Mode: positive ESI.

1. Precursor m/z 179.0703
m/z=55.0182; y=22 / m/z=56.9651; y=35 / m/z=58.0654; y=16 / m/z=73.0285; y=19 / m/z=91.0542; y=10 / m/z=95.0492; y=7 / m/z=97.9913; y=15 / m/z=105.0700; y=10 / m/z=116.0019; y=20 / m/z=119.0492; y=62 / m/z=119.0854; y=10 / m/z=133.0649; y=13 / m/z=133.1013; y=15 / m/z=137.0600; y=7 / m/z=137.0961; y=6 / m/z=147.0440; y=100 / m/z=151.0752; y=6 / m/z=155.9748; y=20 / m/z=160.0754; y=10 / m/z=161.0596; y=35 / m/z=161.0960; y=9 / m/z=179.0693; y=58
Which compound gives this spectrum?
C10H11O3+; most likely C10H10O3 as [M+H]+. No structure assigned. Estimated probability 0.96. RT = 1.7 min.
Ranked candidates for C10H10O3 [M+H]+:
  Coniferyl aldehyde, COc1cc(C=CC=O)ccc1O (0.16)
  3-(3-hydroxy-4-methoxyphenyl)prop-2-enal, COc1ccc(C=CC=O)cc1O (0.05)
  Methyl 4-hydroxycinnamate, COC(=O)C=Cc1ccc(O)cc1 (0.05)
  none of these (0.74)
Annotated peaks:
  179.0693 precursor
  161.0596 C10H9O2+ loss of H2O
  151.0752 C9H11O2+ loss of CO
  147.0440 C9H7O2+ loss of CH4O
  137.0600 C8H9O2+ loss of C2H2O
  133.0649 C9H9O+ loss of CH2O2
  119.0492 C8H7O+ loss of C2H4O2
  105.0700 C8H9+ loss of C2H2O3
  95.0492 C6H7O+ loss of C4H4O2
  91.0542 C7H7+ loss of C3H4O3
  73.0285 C3H5O2+
  55.0182 C3H3O+

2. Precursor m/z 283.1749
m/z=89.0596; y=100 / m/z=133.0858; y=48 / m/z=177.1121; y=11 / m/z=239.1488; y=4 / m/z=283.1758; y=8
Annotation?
[M+H]+ of Hexaethylene glycol (C12H26O7); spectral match. OCCOCCOCCOCCOCCOCCO. RT = 1.2 min.
Annotated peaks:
  283.1758 precursor
  239.1488 C10H23O6+ loss of C2H4O
  177.1121 C8H17O4+
  133.0858 C6H13O3+
  89.0596 C4H9O2+

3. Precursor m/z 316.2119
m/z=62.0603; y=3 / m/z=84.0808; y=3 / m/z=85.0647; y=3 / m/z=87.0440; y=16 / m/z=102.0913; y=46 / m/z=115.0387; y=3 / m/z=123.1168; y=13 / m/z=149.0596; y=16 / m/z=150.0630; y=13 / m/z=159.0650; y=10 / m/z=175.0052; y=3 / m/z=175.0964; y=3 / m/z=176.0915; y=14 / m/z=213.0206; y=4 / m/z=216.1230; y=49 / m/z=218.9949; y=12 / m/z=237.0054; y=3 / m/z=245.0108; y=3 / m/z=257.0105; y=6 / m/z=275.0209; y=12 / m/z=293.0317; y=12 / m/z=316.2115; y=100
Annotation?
C16H30NO5+; most likely C16H29NO5 as [M+H]+. No structure assigned. Estimated probability 0.96. RT = 0.9 min.
Ranked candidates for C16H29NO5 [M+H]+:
  COC(=O)CCC(=O)OCCN1C(C)(C)CC(O)CC1(C)C (0.49)
  C=C(CC(=O)OC)OOCCN1C(C)(C)CC(O)CC1(C)C (0.06)
  COC(=O)CCC(=O)OCCN1C(C)(C)CCC(O)C1(C)C (0.03)
  none of these (0.42)
Annotated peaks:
  316.2115 precursor
  216.1230 C10H18NO4+
  176.0915 C7H14NO4+
  175.0964 C8H15O4+
  159.0650 C7H11O4+
  149.0596 C9H9O2+
  123.1168 C9H15+
  115.0387 C5H7O3+
  102.0913 C5H12NO+
  87.0440 C4H7O2+
  85.0647 C5H9O+
  84.0808 C5H10N+
  62.0603 C2H8NO+

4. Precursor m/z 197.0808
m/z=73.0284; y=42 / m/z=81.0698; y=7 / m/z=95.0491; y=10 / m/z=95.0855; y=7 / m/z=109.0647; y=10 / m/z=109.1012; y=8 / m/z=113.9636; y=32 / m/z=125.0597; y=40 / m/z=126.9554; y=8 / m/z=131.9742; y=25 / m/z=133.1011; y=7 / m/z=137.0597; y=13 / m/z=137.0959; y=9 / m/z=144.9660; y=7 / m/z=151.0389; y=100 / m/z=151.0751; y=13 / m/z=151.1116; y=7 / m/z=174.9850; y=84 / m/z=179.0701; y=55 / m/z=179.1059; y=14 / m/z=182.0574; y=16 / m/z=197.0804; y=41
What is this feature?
C10H13O4+; most likely C10H12O4 as [M+H]+. No structure assigned. Estimated probability 0.99. RT = 2.0 min.
Ranked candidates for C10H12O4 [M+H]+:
  beta-Hydroxypropiovanillone, COc1cc(C(=O)CCO)ccc1O (0.20)
  none of these (0.80)
Annotated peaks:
  197.0804 precursor
  182.0574 C9H10O4+•
  179.0701 C10H11O3+ loss of H2O
  151.0751 C9H11O2+ loss of CH2O2
  151.0389 C8H7O3+ loss of C2H6O
  137.0597 C8H9O2+ loss of C2H4O2
  125.0597 C7H9O2+ loss of C3H4O2
  109.1012 C8H13+ loss of C2O4
  109.0647 C7H9O+ loss of C3H4O3
  95.0855 C7H11+
  95.0491 C6H7O+
  81.0698 C6H9+
  73.0284 C3H5O2+

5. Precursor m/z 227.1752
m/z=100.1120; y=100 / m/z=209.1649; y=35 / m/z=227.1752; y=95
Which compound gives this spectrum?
The ion is C12H23N2O2+. Estimated probability 1.00. RT = 1.0 min.
Annotated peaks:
  227.1752 precursor
  209.1649 C12H21N2O+ loss of H2O
  100.1120 C6H14N+

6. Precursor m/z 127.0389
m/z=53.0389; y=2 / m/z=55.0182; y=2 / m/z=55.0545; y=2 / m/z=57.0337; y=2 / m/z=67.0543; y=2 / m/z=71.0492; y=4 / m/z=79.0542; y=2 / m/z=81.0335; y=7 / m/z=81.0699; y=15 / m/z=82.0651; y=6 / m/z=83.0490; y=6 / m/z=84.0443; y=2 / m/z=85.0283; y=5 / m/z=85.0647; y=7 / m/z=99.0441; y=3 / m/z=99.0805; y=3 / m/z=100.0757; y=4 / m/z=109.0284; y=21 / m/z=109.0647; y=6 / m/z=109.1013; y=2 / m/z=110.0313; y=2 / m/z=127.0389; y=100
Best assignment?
The ion is C6H7O3+. Estimated probability 1.00. RT = 1.1 min.
Annotated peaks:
  127.0389 precursor
  109.0284 C6H5O2+ loss of H2O
  99.0441 C5H7O2+ loss of CO
  85.0283 C4H5O2+ loss of C2H2O
  83.0490 C5H7O+ loss of CO2
  81.0335 C5H5O+ loss of CH2O2
  71.0492 C4H7O+ loss of C2O2
  57.0337 C3H5O+ loss of C3H2O2
  55.0545 C4H7+ loss of C2O3
  55.0182 C3H3O+ loss of C3H4O2
  53.0389 C4H5+ loss of C2H2O3

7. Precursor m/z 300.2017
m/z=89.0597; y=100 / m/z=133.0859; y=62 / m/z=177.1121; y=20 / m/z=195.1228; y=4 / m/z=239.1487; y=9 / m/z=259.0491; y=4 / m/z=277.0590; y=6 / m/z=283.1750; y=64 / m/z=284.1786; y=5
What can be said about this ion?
[M+NH4]+ of C12H26O7: Hexaethylene glycol, OCCOCCOCCOCCOCCOCCO. Class: Organooxygen compounds. Estimated probability 0.93. RT = 0.9 min.
Ranked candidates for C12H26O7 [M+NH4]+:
  Hexaethylene glycol, OCCOCCOCCOCCOCCOCCO (0.93)
  none of these (0.07)
Annotated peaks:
  283.1750 C12H27O7+ loss of NH3
  239.1487 C10H23O6+ loss of C2H7NO
  195.1228 C8H19O5+
  133.0859 C6H13O3+
  89.0597 C4H9O2+

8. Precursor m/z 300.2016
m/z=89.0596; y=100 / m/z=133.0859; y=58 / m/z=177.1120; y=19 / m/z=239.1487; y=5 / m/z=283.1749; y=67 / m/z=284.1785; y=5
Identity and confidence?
[M+NH4]+ of C12H26O7: Hexaethylene glycol, OCCOCCOCCOCCOCCOCCO. Estimated probability 0.94. RT = 1.3 min.
Ranked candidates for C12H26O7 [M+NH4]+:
  Hexaethylene glycol, OCCOCCOCCOCCOCCOCCO (0.94)
  none of these (0.06)
Annotated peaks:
  283.1749 C12H27O7+ loss of NH3
  239.1487 C10H23O6+ loss of C2H7NO
  133.0859 C6H13O3+
  89.0596 C4H9O2+

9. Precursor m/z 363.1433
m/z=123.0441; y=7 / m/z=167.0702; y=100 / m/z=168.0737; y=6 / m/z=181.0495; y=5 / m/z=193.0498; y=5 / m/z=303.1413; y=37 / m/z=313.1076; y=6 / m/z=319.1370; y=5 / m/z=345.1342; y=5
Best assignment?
C19H23O7+; most likely C19H22O7 as [M+H]+. No structure assigned. Estimated probability 0.95. RT = 1.7 min.
Annotated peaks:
  345.1342 C19H21O6+ loss of H2O
  313.1076 C18H17O5+ loss of CH6O2
  193.0498 C10H9O4+
  181.0495 C9H9O4+
  167.0702 C9H11O3+
  123.0441 C7H7O2+

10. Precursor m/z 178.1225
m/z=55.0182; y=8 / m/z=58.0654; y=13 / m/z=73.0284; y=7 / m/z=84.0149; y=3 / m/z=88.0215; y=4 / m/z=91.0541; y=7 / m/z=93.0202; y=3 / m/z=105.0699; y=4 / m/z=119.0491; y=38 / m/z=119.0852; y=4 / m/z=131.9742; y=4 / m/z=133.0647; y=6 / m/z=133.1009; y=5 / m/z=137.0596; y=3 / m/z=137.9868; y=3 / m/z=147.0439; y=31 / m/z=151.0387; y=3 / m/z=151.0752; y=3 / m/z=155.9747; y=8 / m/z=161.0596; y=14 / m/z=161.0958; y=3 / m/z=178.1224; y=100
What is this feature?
The ion is C11H16NO+. Estimated probability 0.94. RT = 2.0 min.
Ranked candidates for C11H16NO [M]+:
  trimethyl(phenacyl)azanium, C[N+](C)(C)CC(=O)c1ccccc1 (0.33)
  none of these (0.67)
Annotated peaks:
  178.1224 precursor
  161.0958 C11H13O+ loss of NH3
  133.1009 C10H13+ loss of CH3NO
  133.0647 C9H9O+ loss of C2H7N
  119.0852 C9H11+ loss of C2H5NO
  119.0491 C8H7O+ loss of C3H9N
  105.0699 C8H9+ loss of C3H7NO
  91.0541 C7H7+ loss of C4H9NO
  58.0654 C3H8N+
  55.0182 C3H3O+

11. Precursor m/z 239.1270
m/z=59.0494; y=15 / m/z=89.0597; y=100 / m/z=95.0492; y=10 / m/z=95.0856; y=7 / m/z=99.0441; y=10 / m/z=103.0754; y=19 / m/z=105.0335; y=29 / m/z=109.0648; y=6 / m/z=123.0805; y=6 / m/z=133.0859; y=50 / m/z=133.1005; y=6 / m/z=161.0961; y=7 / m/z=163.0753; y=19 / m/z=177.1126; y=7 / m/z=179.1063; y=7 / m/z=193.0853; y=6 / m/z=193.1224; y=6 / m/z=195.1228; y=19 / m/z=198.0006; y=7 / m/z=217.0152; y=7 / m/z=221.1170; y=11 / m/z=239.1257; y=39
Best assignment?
C13H19O4+; most likely C13H18O4 as [M+H]+. No structure assigned. Estimated probability 0.80. RT = 1.4 min.
Annotated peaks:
  239.1257 precursor
  221.1170 C13H17O3+ loss of H2O
  193.1224 C12H17O2+ loss of CH2O2
  193.0853 C11H13O3+ loss of C2H6O
  179.1063 C11H15O2+ loss of C2H4O2
  163.0753 C10H11O2+ loss of C3H8O2
  161.0961 C11H13O+ loss of C2H6O3
  133.1005 C10H13+
  133.0859 C6H13O3+
  123.0805 C8H11O+
  109.0648 C7H9O+
  105.0335 C7H5O+
  103.0754 C5H11O2+
  99.0441 C5H7O2+
  95.0856 C7H11+
  95.0492 C6H7O+
  89.0597 C4H9O2+
  59.0494 C3H7O+

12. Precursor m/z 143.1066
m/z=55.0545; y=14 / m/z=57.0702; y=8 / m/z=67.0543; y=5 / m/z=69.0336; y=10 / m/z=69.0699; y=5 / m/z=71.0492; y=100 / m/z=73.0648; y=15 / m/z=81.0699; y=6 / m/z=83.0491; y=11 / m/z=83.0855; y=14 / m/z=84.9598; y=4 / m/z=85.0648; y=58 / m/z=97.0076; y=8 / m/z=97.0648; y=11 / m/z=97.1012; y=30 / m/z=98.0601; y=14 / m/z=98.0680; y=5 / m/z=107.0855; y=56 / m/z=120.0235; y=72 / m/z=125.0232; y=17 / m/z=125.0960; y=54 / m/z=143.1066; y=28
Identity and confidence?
The ion is C8H15O2+. Estimated probability 1.00. RT = 1.0 min.
Annotated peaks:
  143.1066 precursor
  125.0960 C8H13O+ loss of H2O
  107.0855 C8H11+ loss of 2 H2O
  97.1012 C7H13+ loss of CH2O2
  97.0648 C6H9O+ loss of C2H6O
  85.0648 C5H9O+ loss of C3H6O
  83.0855 C6H11+ loss of C2H4O2
  83.0491 C5H7O+ loss of C3H8O
  81.0699 C6H9+ loss of C2H6O2
  73.0648 C4H9O+ loss of C4H6O
  71.0492 C4H7O+ loss of C4H8O
  69.0699 C5H9+ loss of C3H6O2
  69.0336 C4H5O+ loss of C4H10O
  67.0543 C5H7+ loss of C3H8O2
  57.0702 C4H9+ loss of C4H6O2
  55.0545 C4H7+ loss of C4H8O2

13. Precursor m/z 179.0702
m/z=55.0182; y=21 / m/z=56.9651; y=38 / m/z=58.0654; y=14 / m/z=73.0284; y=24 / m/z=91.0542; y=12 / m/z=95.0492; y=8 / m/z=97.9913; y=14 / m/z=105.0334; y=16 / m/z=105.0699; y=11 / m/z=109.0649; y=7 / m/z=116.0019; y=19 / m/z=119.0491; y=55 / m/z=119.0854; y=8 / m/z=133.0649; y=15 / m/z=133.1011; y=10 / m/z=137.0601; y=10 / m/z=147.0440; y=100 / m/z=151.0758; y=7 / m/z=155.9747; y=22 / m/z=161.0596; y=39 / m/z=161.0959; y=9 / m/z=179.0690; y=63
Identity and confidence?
C10H11O3+; most likely C10H10O3 as [M+H]+. No structure assigned. Estimated probability 0.96. RT = 1.3 min.
Ranked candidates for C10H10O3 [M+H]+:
  Coniferyl aldehyde, COc1cc(C=CC=O)ccc1O (0.16)
  3-(3-hydroxy-4-methoxyphenyl)prop-2-enal, COc1ccc(C=CC=O)cc1O (0.05)
  Methyl 4-hydroxycinnamate, COC(=O)C=Cc1ccc(O)cc1 (0.05)
  none of these (0.74)
Annotated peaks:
  179.0690 precursor
  161.0596 C10H9O2+ loss of H2O
  151.0758 C9H11O2+ loss of CO
  147.0440 C9H7O2+ loss of CH4O
  137.0601 C8H9O2+ loss of C2H2O
  133.0649 C9H9O+ loss of CH2O2
  119.0491 C8H7O+ loss of C2H4O2
  109.0649 C7H9O+ loss of C3H2O2
  105.0699 C8H9+ loss of C2H2O3
  105.0334 C7H5O+ loss of C3H6O2
  95.0492 C6H7O+ loss of C4H4O2
  91.0542 C7H7+ loss of C3H4O3
  73.0284 C3H5O2+
  55.0182 C3H3O+

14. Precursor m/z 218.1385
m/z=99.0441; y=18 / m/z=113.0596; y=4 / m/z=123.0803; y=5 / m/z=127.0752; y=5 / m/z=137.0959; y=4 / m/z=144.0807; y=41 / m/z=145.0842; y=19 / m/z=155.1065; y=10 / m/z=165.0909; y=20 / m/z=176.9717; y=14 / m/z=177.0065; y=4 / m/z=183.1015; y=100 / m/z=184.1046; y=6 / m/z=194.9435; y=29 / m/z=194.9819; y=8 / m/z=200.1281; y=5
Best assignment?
C10H20NO4+; most likely C10H16O4 as [M+NH4]+. No structure assigned. Estimated probability 0.99. RT = 1.3 min.
Annotated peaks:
  200.1281 C10H18NO3+ loss of H2O
  183.1015 C10H15O3+ loss of H2O + NH3
  165.0909 C10H13O2+ loss of 2 H2O + NH3
  155.1065 C9H15O2+ loss of CH5NO2
  137.0959 C9H13O+ loss of CH7NO3
  127.0752 C7H11O2+ loss of C3H9NO2
  123.0803 C8H11O+ loss of C2H9NO3
  113.0596 C6H9O2+
  99.0441 C5H7O2+

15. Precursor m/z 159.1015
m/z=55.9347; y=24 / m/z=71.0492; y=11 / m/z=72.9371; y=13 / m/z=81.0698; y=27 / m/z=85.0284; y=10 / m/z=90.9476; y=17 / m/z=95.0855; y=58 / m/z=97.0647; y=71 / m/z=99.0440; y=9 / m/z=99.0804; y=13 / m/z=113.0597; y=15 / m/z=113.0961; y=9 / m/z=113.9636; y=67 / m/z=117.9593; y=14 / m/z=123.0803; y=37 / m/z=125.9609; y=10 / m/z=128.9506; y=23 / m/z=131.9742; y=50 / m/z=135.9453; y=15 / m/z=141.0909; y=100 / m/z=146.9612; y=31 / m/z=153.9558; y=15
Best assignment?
C8H15O3+; most likely C8H14O3 as [M+H]+. No structure assigned. Estimated probability 0.96. RT = 1.2 min.
Annotated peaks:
  141.0909 C8H13O2+ loss of H2O
  123.0803 C8H11O+ loss of 2 H2O
  113.0961 C7H13O+ loss of CH2O2
  113.0597 C6H9O2+ loss of C2H6O
  99.0804 C6H11O+ loss of C2H4O2
  99.0440 C5H7O2+ loss of C3H8O
  97.0647 C6H9O+ loss of C2H6O2
  95.0855 C7H11+ loss of CH2O2 + H2O
  85.0284 C4H5O2+ loss of C4H10O
  81.0698 C6H9+ loss of C2H6O3
  71.0492 C4H7O+ loss of C4H8O2

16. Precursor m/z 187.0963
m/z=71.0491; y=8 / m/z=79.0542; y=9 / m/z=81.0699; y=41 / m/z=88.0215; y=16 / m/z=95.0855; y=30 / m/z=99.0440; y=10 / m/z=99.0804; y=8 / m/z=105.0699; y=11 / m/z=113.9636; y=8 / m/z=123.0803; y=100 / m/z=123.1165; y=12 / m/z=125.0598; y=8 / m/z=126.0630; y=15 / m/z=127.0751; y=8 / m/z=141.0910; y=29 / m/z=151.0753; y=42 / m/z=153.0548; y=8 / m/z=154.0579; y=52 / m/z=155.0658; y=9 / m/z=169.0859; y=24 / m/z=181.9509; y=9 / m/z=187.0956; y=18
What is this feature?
C9H15O4+; most likely C9H14O4 as [M+H]+. No structure assigned. Estimated probability 0.96. RT = 1.9 min.
Annotated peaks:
  187.0956 precursor
  169.0859 C9H13O3+ loss of H2O
  153.0548 C8H9O3+ loss of CH6O
  151.0753 C9H11O2+ loss of 2 H2O
  141.0910 C8H13O2+ loss of CH2O2
  127.0751 C7H11O2+ loss of C2H4O2
  125.0598 C7H9O2+ loss of C2H6O2
  123.0803 C8H11O+ loss of CH2O2 + H2O
  105.0699 C8H9+ loss of CH6O4
  99.0804 C6H11O+ loss of C3H4O3
  99.0440 C5H7O2+ loss of C4H8O2
  95.0855 C7H11+ loss of C2H4O4
  81.0699 C6H9+
  79.0542 C6H7+
  71.0491 C4H7O+

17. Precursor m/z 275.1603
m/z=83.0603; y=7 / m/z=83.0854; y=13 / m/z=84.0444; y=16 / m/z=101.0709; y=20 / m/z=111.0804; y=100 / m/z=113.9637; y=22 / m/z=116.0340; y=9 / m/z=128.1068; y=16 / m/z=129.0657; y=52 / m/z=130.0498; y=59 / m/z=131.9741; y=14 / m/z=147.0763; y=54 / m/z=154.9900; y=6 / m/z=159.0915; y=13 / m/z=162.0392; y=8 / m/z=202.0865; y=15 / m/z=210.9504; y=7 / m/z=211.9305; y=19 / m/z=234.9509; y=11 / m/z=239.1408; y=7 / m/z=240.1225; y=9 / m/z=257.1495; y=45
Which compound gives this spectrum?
C12H23N2O5+; most likely C12H22N2O5 as [M+H]+. No structure assigned. Estimated probability 0.97. RT = 1.3 min.
Ranked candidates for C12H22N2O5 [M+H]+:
  N(2)-(3-hydroxy-3-methylhexanoyl)-glutamine, CCCC(C)(O)CC(=O)NC(CCC(N)=O)C(=O)O (0.10)
  5-amino-2-(3-hydroxyheptanoylamino)-5-oxopentanoic acid, CCCCC(O)CC(=O)NC(CCC(N)=O)C(=O)O (in silico) (0.03)
  none of these (0.87)
Annotated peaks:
  257.1495 C12H21N2O4+ loss of H2O
  240.1225 C12H18NO4+ loss of H2O + NH3
  162.0392 C5H8NO5+
  159.0915 C10H11N2+
  147.0763 C5H11N2O3+
  130.0498 C5H8NO3+
  129.0657 C5H9N2O2+
  128.1068 C7H14NO+
  116.0340 C4H6NO3+
  111.0804 C7H11O+
  101.0709 C4H9N2O+
  84.0444 C4H6NO+
  83.0854 C6H11+
  83.0603 C4H7N2+

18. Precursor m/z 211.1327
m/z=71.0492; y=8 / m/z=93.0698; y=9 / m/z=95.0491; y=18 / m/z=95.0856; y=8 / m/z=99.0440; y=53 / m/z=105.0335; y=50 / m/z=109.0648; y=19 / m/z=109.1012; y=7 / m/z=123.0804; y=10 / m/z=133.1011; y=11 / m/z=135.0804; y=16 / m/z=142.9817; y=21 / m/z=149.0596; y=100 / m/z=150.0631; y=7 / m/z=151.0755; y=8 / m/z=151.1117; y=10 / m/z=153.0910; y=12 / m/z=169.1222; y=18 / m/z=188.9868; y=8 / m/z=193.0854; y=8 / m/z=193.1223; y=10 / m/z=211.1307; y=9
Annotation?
The ion is C12H19O3+. Estimated probability 1.00. RT = 1.9 min.
Annotated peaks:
  211.1307 precursor
  193.1223 C12H17O2+ loss of H2O
  169.1222 C10H17O2+ loss of C2H2O
  153.0910 C9H13O2+ loss of C3H6O
  151.1117 C10H15O+ loss of C2H4O2
  151.0755 C9H11O2+ loss of C3H8O
  149.0596 C9H9O2+ loss of C3H10O
  135.0804 C9H11O+ loss of C3H8O2
  133.1011 C10H13+ loss of C2H6O3
  123.0804 C8H11O+ loss of C4H8O2
  109.1012 C8H13+
  109.0648 C7H9O+
  105.0335 C7H5O+
  99.0440 C5H7O2+
  95.0856 C7H11+
  95.0491 C6H7O+
  93.0698 C7H9+
  71.0492 C4H7O+

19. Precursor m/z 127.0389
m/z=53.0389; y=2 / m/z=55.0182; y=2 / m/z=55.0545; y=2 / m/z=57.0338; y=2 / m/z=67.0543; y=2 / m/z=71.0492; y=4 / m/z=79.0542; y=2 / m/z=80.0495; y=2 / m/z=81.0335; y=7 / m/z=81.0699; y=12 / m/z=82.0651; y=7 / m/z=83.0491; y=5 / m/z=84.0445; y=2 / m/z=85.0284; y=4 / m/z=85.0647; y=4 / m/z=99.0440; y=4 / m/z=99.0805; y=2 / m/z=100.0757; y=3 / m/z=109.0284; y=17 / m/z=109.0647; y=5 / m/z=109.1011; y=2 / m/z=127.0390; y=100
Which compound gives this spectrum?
The ion is C6H7O3+. Estimated probability 1.00. RT = 2.0 min.
Annotated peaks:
  127.0390 precursor
  109.0284 C6H5O2+ loss of H2O
  99.0440 C5H7O2+ loss of CO
  85.0284 C4H5O2+ loss of C2H2O
  83.0491 C5H7O+ loss of CO2
  81.0335 C5H5O+ loss of CH2O2
  71.0492 C4H7O+ loss of C2O2
  57.0338 C3H5O+ loss of C3H2O2
  55.0545 C4H7+ loss of C2O3
  55.0182 C3H3O+ loss of C3H4O2
  53.0389 C4H5+ loss of C2H2O3

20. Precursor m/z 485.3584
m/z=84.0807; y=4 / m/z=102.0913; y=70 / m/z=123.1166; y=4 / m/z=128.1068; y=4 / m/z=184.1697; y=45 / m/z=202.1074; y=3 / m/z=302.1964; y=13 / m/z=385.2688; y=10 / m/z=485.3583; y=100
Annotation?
C26H49N2O6+; most likely C26H48N2O6 as [M+H]+. No structure assigned. Class: Piperidines. Estimated probability 0.99. RT = 1.0 min.
Ranked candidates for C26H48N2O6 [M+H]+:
  CC1(C)CC(OC(=O)CCC(=O)OC2CC(C)(C)N(CCO)C(C)(C)C2)CC(C)(C)N1CCO (0.49)
  CCON1C(C)(C)CC(OC(=O)CCC(=O)OC2CC(C)(C)N(OCC)C(C)(C)C2)CC1(C)C (0.05)
  none of these (0.46)
Annotated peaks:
  485.3583 precursor
  385.2688 C20H37N2O5+
  302.1964 C15H28NO5+
  202.1074 C9H16NO4+
  184.1697 C11H22NO+
  128.1068 C7H14NO+
  123.1166 C9H15+
  102.0913 C5H12NO+
  84.0807 C5H10N+

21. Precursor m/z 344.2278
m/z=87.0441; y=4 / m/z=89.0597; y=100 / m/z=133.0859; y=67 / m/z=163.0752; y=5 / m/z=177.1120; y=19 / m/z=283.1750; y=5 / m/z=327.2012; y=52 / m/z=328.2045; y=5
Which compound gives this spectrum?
[M+NH4]+ of C14H30O8: heptaethylene glycol, OCCOCCOCCOCCOCCOCCOCCO. Estimated probability 0.96. RT = 2.0 min.
Ranked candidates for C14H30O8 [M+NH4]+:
  heptaethylene glycol, OCCOCCOCCOCCOCCOCCOCCO (0.96)
  none of these (0.04)
Annotated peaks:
  327.2012 C14H31O8+ loss of NH3
  283.1750 C12H27O7+ loss of C2H7NO
  177.1120 C8H17O4+
  163.0752 C10H11O2+
  133.0859 C6H13O3+
  89.0597 C4H9O2+
  87.0441 C4H7O2+

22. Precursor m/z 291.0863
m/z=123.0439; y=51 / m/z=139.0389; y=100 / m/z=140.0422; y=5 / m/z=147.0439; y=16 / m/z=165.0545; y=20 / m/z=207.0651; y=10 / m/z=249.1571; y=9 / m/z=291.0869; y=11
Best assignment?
[M+H]+ of epicatechin (C15H14O6); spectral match. Oc1cc(O)c2c(c1)OC(c1ccc(O)c(O)c1)C(O)C2 Ambiguous: 3`,4,4`,5,7-Pentahydroxyflavan (Oc1cc(O)c2c(c1)OC(c1ccc(O)c(O)c1)CC2O) fits too. RT = 1.3 min.
Annotated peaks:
  291.0869 precursor
  207.0651 C11H11O4+ loss of C4H4O2
  165.0545 C9H9O3+
  147.0439 C9H7O2+
  139.0389 C7H7O3+
  123.0439 C7H7O2+

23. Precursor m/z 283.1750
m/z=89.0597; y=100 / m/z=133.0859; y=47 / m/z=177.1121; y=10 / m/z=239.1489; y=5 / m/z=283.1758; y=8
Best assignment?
Hexaethylene glycol, C12H26O7, [M+H]+, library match (level 2). SMILES OCCOCCOCCOCCOCCOCCO. RT = 1.7 min.
Annotated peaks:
  283.1758 precursor
  239.1489 C10H23O6+ loss of C2H4O
  177.1121 C8H17O4+
  133.0859 C6H13O3+
  89.0597 C4H9O2+

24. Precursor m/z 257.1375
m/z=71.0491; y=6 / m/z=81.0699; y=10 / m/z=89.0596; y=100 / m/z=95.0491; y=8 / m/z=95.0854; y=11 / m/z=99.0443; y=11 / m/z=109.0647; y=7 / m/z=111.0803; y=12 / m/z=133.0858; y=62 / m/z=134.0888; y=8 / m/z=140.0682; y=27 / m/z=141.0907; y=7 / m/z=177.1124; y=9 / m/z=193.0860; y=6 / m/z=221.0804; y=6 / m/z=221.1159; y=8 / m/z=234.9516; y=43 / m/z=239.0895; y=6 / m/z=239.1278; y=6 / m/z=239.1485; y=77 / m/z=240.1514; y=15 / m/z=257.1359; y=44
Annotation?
The ion is C13H21O5+. This ion alone may not settle the call. Estimated probability 0.93. RT = 1.0 min.
Annotated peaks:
  257.1359 precursor
  239.1278 C13H19O4+ loss of H2O
  193.0860 C11H13O3+ loss of C2H8O2
  177.1124 C8H17O4+ loss of C5H4O
  141.0907 C8H13O2+
  133.0858 C6H13O3+
  111.0803 C7H11O+
  109.0647 C7H9O+
  99.0443 C5H7O2+
  95.0854 C7H11+
  95.0491 C6H7O+
  89.0596 C4H9O2+
  81.0699 C6H9+
  71.0491 C4H7O+

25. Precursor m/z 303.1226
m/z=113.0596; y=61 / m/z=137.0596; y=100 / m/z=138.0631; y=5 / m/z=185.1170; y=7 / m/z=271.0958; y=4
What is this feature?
C17H19O5+; most likely C17H18O5 as [M+H]+. No structure assigned. Estimated probability 0.93. RT = 2.0 min.
Annotated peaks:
  271.0958 C16H15O4+ loss of CH4O
  137.0596 C8H9O2+
  113.0596 C6H9O2+

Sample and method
Source given for the study: built environment
Instrument: Q Exactive
This injection: method: C18 positive ESI Q Exactive Plus; surface location: couch_Rarmrest; extract: 50% ethanol; material: cloth surface swab; setting: office building
Project: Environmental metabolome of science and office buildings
